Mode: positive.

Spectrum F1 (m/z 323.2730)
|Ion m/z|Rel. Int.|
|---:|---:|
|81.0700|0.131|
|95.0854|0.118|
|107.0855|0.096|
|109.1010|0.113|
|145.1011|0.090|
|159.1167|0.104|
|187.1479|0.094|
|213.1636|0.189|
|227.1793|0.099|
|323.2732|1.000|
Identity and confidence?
Composition C24H35+; not identified further. Retention time: 517 s.
Peak formulas, by exact mass: 323.2732 C24H35+ (precursor); 227.1793 C17H23+ (C7H12 lost); 213.1636 C16H21+ (C8H14 lost); 187.1479 C14H19+ (C10H16 lost); 159.1167 C12H15+ (C12H20 lost); 145.1011 C11H13+ (C13H22 lost); 109.1010 C8H13+; 107.0855 C8H11+; 95.0854 C7H11+; 81.0700 C6H9+

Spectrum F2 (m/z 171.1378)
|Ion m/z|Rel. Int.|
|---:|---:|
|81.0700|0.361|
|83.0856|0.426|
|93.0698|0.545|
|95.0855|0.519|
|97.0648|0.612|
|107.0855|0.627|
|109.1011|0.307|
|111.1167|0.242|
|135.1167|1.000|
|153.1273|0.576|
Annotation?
Composition C10H19O2+; not identified further. Retention time: 521 s.
Peak formulas, by exact mass: 153.1273 C10H17O+ (H2O lost); 135.1167 C10H15+ (2 H2O lost); 111.1167 C8H15+ (C2H4O2 lost); 109.1011 C8H13+ (C2H6O2 lost); 107.0855 C8H11+ (C2H8O2 lost); 97.0648 C6H9O+ (C4H10O lost); 95.0855 C7H11+ (C3H8O2 lost); 93.0698 C7H9+ (C3H10O2 lost); 83.0856 C6H11+ (C4H8O2 lost); 81.0700 C6H9+ (C4H10O2 lost)

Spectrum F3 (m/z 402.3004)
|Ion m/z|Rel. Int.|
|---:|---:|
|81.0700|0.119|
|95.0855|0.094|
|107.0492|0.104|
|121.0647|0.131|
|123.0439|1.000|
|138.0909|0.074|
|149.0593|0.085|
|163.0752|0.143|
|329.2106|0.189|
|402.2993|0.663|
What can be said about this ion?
Composition C25H40NO3+; not identified further. Retention time: 525 s.
Peak formulas, by exact mass: 402.2993 C25H40NO3+ (precursor); 329.2106 C21H29O3+ (C4H11N lost); 163.0752 C10H11O2+; 149.0593 C9H9O2+; 138.0909 C8H12NO+; 123.0439 C7H7O2+; 121.0647 C8H9O+; 107.0492 C7H7O+; 95.0855 C7H11+; 81.0700 C6H9+

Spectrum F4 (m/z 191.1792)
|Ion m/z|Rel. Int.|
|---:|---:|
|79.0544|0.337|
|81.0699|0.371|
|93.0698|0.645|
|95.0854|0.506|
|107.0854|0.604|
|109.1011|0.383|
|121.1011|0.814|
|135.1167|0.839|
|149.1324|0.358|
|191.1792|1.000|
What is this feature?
Composition C14H23+; not identified further. Retention time: 521 s.
Peak formulas, by exact mass: 191.1792 C14H23+ (precursor); 149.1324 C11H17+ (C3H6 lost); 135.1167 C10H15+ (C4H8 lost); 121.1011 C9H13+ (C5H10 lost); 109.1011 C8H13+ (C6H10 lost); 107.0854 C8H11+ (C6H12 lost); 95.0854 C7H11+ (C7H12 lost); 93.0698 C7H9+ (C7H14 lost); 81.0699 C6H9+ (C8H14 lost); 79.0544 C6H7+ (C8H16 lost)

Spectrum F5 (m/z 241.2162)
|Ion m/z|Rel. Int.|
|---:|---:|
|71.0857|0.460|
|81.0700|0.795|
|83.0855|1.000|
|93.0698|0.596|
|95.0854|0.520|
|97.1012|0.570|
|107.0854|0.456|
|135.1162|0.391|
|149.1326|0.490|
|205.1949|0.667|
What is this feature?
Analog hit: FA 14:1 | [M+H]+ | delta +14.0157 | +CH2. So [M+H]+ of C15H28O2. Likely change: one more CH2 (methylated form or homolog). The formula is firmer than the structure. Retention time: 523 s.
Peak formulas, by exact mass: 205.1949 C15H25+ (2 H2O lost); 107.0854 C8H11+ (C7H18O2 lost); 97.1012 C7H13+ (C8H16O2 lost); 95.0854 C7H11+ (C8H18O2 lost); 93.0698 C7H9+ (C8H20O2 lost); 83.0855 C6H11+ (C9H18O2 lost); 81.0700 C6H9+ (C9H20O2 lost); 71.0857 C5H11+ (C10H18O2 lost)

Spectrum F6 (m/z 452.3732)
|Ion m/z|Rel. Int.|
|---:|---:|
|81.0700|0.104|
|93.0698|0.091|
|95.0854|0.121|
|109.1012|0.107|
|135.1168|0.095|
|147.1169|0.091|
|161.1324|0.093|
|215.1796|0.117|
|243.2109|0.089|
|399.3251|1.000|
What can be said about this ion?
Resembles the [M+NH4]+ spectrum of ChenoDeoxyCholic acid (CC(CCC(=O)O)C1CCC2C3C(O)CC4CC(O)CCC4(C)C3CCC12C, m/z 410.3265); the precursor differs by +C3H6. Likely C27H46O4, observed as [M+NH4]+. The formula is firmer than the structure. Retention time: 525 s.
Peak formulas, by exact mass: 399.3251 C27H43O2+ (2 H2O + NH3 lost); 243.2109 C18H27+; 215.1796 C16H23+; 161.1324 C12H17+; 147.1169 C11H15+; 135.1168 C10H15+; 109.1012 C8H13+; 95.0854 C7H11+; 93.0698 C7H9+; 81.0700 C6H9+

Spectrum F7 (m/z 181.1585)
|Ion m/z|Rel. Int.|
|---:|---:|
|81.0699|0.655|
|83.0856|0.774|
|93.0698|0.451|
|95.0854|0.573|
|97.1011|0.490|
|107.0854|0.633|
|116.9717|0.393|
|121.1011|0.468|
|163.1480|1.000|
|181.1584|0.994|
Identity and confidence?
Composition C12H21O+; not identified further. Retention time: 520 s.
Peak formulas, by exact mass: 181.1584 C12H21O+ (precursor); 163.1480 C12H19+ (H2O lost); 121.1011 C9H13+ (C3H8O lost); 107.0854 C8H11+ (C4H10O lost); 97.1011 C7H13+ (C5H8O lost); 95.0854 C7H11+ (C5H10O lost); 93.0698 C7H9+ (C5H12O lost); 83.0856 C6H11+ (C6H10O lost); 81.0699 C6H9+ (C6H12O lost)

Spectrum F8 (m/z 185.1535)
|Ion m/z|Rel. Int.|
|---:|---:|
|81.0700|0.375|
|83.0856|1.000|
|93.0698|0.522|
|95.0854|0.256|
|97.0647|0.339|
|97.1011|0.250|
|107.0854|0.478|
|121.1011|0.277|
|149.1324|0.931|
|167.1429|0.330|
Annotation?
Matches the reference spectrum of delta-Undecalactone. Formula C11H20O2, ion [M+H]+, structure CCCCCCC1CCCC(=O)O1. Ambiguous: gamma-Undecalactone (CCCCCCCC1CCC(=O)O1) fits too. Retention time: 519 s.
Peak formulas, by exact mass: 167.1429 C11H19O+ (H2O lost); 149.1324 C11H17+ (2 H2O lost); 121.1011 C9H13+ (C2H8O2 lost); 107.0854 C8H11+ (C3H10O2 lost); 97.0647 C6H9O+ (C5H12O lost); 95.0854 C7H11+ (C4H10O2 lost); 93.0698 C7H9+ (C4H12O2 lost); 83.0856 C6H11+ (C5H10O2 lost); 81.0700 C6H9+ (C5H12O2 lost)

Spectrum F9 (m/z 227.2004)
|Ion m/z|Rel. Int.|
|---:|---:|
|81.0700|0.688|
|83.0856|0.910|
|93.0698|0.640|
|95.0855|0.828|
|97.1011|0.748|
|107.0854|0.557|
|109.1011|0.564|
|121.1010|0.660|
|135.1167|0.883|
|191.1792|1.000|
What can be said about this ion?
Ion C14H27O2+, likely [M+H]+ of C14H26O2; structure open. Retention time: 519 s.
Structure candidates, most likely first: 13% delta-Tetradecalactone, CCCCCCCCCC1CCCC(=O)O1 as [M+H]+; 7% gamma-Tetradecalactone, CCCCCCCCCCC1CCC(=O)O1 as [M+H]+; 6% hydroxytetradecanoate, CCCCCCCCCCCC(O)CC(=O)O as [M+H-H2O]+; 74% other
Peak formulas, by exact mass: 191.1792 C14H23+ (2 H2O lost); 121.1010 C9H13+ (C5H14O2 lost); 109.1011 C8H13+ (C6H14O2 lost); 107.0854 C8H11+ (C6H16O2 lost); 97.1011 C7H13+ (C7H14O2 lost); 95.0855 C7H11+ (C7H16O2 lost); 93.0698 C7H9+ (C7H18O2 lost); 83.0856 C6H11+ (C8H16O2 lost); 81.0700 C6H9+ (C8H18O2 lost)

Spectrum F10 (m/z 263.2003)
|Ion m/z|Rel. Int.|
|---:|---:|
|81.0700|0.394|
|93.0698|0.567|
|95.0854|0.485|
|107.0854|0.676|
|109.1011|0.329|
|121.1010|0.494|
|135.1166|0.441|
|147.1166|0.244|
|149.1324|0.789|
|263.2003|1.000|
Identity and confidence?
Composition C17H27O2+; not identified further. Retention time: 517 s.
Peak formulas, by exact mass: 263.2003 C17H27O2+ (precursor); 149.1324 C11H17+ (C6H10O2 lost); 147.1166 C11H15+ (C6H12O2 lost); 135.1166 C10H15+ (C7H12O2 lost); 121.1010 C9H13+ (C8H14O2 lost); 109.1011 C8H13+ (C9H14O2 lost); 107.0854 C8H11+ (C9H16O2 lost); 95.0854 C7H11+ (C10H16O2 lost); 93.0698 C7H9+ (C10H18O2 lost); 81.0700 C6H9+ (C11H18O2 lost)

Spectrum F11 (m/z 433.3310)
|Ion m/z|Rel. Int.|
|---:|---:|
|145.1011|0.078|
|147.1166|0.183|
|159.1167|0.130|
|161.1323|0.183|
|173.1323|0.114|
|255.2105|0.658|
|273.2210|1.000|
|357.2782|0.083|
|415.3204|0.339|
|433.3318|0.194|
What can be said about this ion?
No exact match. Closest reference: Tigogenin, CC1CCC2(OC1)OC1CC3C4CCC5CC(O)CCC5(C)C4CCC3(C)C1C2C ([M+H]+ 417.3363), shifted by +15.9949 (+O). Formula C27H44O4, [M+H]+. Most simply an extra oxygen (hydroxylated or oxidized form), position undetermined. The link is tentative. Retention time: 520 s.
Peak formulas, by exact mass: 433.3318 C27H45O4+ (precursor); 273.2210 C19H29O+ (C8H16O3 lost); 255.2105 C19H27+ (C8H18O4 lost); 173.1323 C13H17+; 161.1323 C12H17+; 159.1167 C12H15+; 147.1166 C11H15+; 145.1011 C11H13+

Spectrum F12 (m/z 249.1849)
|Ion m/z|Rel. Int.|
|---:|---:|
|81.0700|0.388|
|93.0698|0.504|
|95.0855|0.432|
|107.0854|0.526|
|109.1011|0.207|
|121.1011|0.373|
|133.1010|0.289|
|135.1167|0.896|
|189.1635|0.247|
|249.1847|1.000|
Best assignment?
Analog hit: FA 18:3;O | [M+H-H2O]+ | delta -28.0313 | -C2H4. Ion formula C16H25O2+. Treat the relationship as a lead only. Retention time: 516 s.
Peak formulas, by exact mass: 249.1847 C16H25O2+ (precursor); 189.1635 C14H21+ (C2H4O2 lost); 135.1167 C10H15+ (C6H10O2 lost); 133.1010 C10H13+ (C6H12O2 lost); 121.1011 C9H13+ (C7H12O2 lost); 109.1011 C8H13+ (C8H12O2 lost); 107.0854 C8H11+ (C8H14O2 lost); 95.0855 C7H11+ (C9H14O2 lost); 93.0698 C7H9+ (C9H16O2 lost); 81.0700 C6H9+ (C10H16O2 lost)

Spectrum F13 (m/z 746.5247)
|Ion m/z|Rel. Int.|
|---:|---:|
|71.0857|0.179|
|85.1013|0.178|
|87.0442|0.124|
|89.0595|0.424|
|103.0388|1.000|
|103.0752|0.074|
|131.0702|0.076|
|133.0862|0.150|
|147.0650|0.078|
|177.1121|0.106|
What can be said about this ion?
Ion C36H76NO14+, likely [M+NH4]+ of C36H72O14; structure open. Retention time: 525 s.
Structure candidates for C36H72O14 [M+NH4]+, most likely first: 30% CCCCCCCCCCCCOCCOCCOCCOCCOCCOCCOCCOCCOCCOCCOCCOCC(=O)O; 4% CCCCCCCCCCCCOCCOCCOC(=O)COCCOCCOCCOCCOCCOCCOCCOCCOCCO (in silico); 66% other
Peak formulas, by exact mass: 177.1121 C8H17O4+; 147.0650 C6H11O4+; 133.0862 C6H13O3+; 131.0702 C6H11O3+; 103.0752 C5H11O2+; 103.0388 C4H7O3+; 89.0595 C4H9O2+; 87.0442 C4H7O2+; 85.1013 C6H13+; 71.0857 C5H11+

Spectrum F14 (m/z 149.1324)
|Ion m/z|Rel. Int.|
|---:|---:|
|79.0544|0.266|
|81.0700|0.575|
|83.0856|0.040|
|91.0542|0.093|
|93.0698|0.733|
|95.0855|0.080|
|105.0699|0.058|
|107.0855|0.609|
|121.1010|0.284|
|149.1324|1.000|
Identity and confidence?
Composition C11H17+; not identified further. Possibly formed in the source. Retention time: 516 s.
Peak formulas, by exact mass: 149.1324 C11H17+ (precursor); 121.1010 C9H13+ (C2H4 lost); 107.0855 C8H11+ (C3H6 lost); 105.0699 C8H9+ (C3H8 lost); 95.0855 C7H11+ (C4H6 lost); 93.0698 C7H9+ (C4H8 lost); 91.0542 C7H7+ (C4H10 lost); 83.0856 C6H11+ (C5H6 lost); 81.0700 C6H9+ (C5H8 lost); 79.0544 C6H7+ (C5H10 lost)

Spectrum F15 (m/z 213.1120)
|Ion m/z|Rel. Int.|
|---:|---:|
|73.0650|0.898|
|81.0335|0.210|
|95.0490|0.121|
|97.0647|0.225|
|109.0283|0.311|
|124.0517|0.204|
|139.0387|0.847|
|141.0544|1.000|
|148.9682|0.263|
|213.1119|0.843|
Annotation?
Composition C11H17O4+; not identified further. Retention time: 526 s.
Peak formulas, by exact mass: 213.1119 C11H17O4+ (precursor); 141.0544 C7H9O3+ (C4H8O lost); 139.0387 C7H7O3+ (C4H10O lost); 124.0517 C7H8O2+•; 109.0283 C6H5O2+ (C5H12O2 lost); 97.0647 C6H9O+ (C5H8O3 lost); 95.0490 C6H7O+ (C5H10O3 lost); 81.0335 C5H5O+ (C6H12O3 lost); 73.0650 C4H9O+ (C7H8O3 lost)

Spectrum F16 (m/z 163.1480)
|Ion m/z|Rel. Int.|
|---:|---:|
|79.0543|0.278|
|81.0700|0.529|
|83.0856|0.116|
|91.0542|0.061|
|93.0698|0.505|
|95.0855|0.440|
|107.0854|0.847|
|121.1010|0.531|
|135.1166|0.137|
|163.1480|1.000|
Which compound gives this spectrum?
Composition C12H19+; not identified further. Possibly formed in the source. Retention time: 518 s.
Peak formulas, by exact mass: 163.1480 C12H19+ (precursor); 135.1166 C10H15+ (C2H4 lost); 121.1010 C9H13+ (C3H6 lost); 107.0854 C8H11+ (C4H8 lost); 95.0855 C7H11+ (C5H8 lost); 93.0698 C7H9+ (C5H10 lost); 91.0542 C7H7+ (C5H12 lost); 83.0856 C6H11+ (C6H8 lost); 81.0700 C6H9+ (C6H10 lost); 79.0543 C6H7+ (C6H12 lost)

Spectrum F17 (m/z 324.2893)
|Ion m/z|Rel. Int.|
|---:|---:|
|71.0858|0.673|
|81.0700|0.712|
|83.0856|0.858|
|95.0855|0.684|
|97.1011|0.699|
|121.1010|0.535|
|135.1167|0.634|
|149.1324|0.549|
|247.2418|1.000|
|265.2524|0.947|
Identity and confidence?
Ion formula probably C20H38NO2+. Retention time: 522 s.
Peak formulas, by exact mass: 265.2524 C18H33O+ (C2H5NO lost); 247.2418 C18H31+ (C2H7NO2 lost); 149.1324 C11H17+ (C9H21NO2 lost); 135.1167 C10H15+ (C10H23NO2 lost); 121.1010 C9H13+; 97.1011 C7H13+; 95.0855 C7H11+; 83.0856 C6H11+; 81.0700 C6H9+; 71.0858 C5H11+

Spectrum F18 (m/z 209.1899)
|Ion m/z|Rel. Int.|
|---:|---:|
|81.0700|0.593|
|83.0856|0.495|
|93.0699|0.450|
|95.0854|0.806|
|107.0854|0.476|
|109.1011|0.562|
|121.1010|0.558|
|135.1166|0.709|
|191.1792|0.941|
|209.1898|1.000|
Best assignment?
Composition C14H25O+; not identified further. Retention time: 520 s.
Peak formulas, by exact mass: 209.1898 C14H25O+ (precursor); 191.1792 C14H23+ (H2O lost); 135.1166 C10H15+ (C4H10O lost); 121.1010 C9H13+ (C5H12O lost); 109.1011 C8H13+ (C6H12O lost); 107.0854 C8H11+ (C6H14O lost); 95.0854 C7H11+ (C7H14O lost); 93.0699 C7H9+ (C7H16O lost); 83.0856 C6H11+ (C8H14O lost); 81.0700 C6H9+ (C8H16O lost)

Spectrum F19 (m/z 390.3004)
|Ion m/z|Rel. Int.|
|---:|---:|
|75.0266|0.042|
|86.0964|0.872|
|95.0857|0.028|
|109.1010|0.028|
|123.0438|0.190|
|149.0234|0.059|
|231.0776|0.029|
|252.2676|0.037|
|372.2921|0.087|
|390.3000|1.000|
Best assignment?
Composition C24H40NO3+; not identified further. Retention time: 525 s.
Structure candidates for C24H39NO3 [M+H]+, most likely first: 6% CCCCCCCCCCCCCCCCNC(=O)c1ccc2c(c1)OCO2 (in silico); 4% CC12CCC3C(CC4OC45CC(O)CCC35C)C1CC(N1CCCCC1)C2O; 90% other
Peak formulas, by exact mass: 390.3000 C24H40NO3+ (precursor); 252.2676 C17H34N+ (C7H6O3 lost); 149.0234 C8H5O3+; 123.0438 C7H7O2+; 86.0964 C5H12N+

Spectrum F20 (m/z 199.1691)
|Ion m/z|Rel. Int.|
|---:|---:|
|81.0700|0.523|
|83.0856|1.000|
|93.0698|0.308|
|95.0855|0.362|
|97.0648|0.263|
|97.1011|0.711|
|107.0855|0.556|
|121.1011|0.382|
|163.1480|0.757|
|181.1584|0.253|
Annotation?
5-Dodecanolide, CCCCCCCC1CCCC(=O)O1 or a close isomer (C12H22O2, [M+H]+). Class: Lactones. Retention time: 519 s.
Structure candidates for C12H22O2 [M+H]+, most likely first: 34% 5-Dodecanolide, CCCCCCCC1CCCC(=O)O1; 5% gamma-Dodecalactone, CCCCCCCCC1CCC(=O)O1; 5% 7-Hexyloxepan-2-one, CCCCCCC1CCCCC(=O)O1; 56% other
Peak formulas, by exact mass: 181.1584 C12H21O+ (H2O lost); 163.1480 C12H19+ (2 H2O lost); 121.1011 C9H13+ (C3H10O2 lost); 107.0855 C8H11+ (C4H12O2 lost); 97.1011 C7H13+ (C5H10O2 lost); 97.0648 C6H9O+ (C6H14O lost); 95.0855 C7H11+ (C5H12O2 lost); 93.0698 C7H9+ (C5H14O2 lost); 83.0856 C6H11+ (C6H12O2 lost); 81.0700 C6H9+ (C6H14O2 lost)

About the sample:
Organisms in the study include: Homo sapiens, Solanum lycopersicum
Acquired on: Q Exactive
Extract: 70/30 methanol/water, SPE
Method: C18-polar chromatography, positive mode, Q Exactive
Material: mixture of extracts
Group: mixture percent fecal 1_fecal 2_tomato_serum: 0_75_0_25
Project: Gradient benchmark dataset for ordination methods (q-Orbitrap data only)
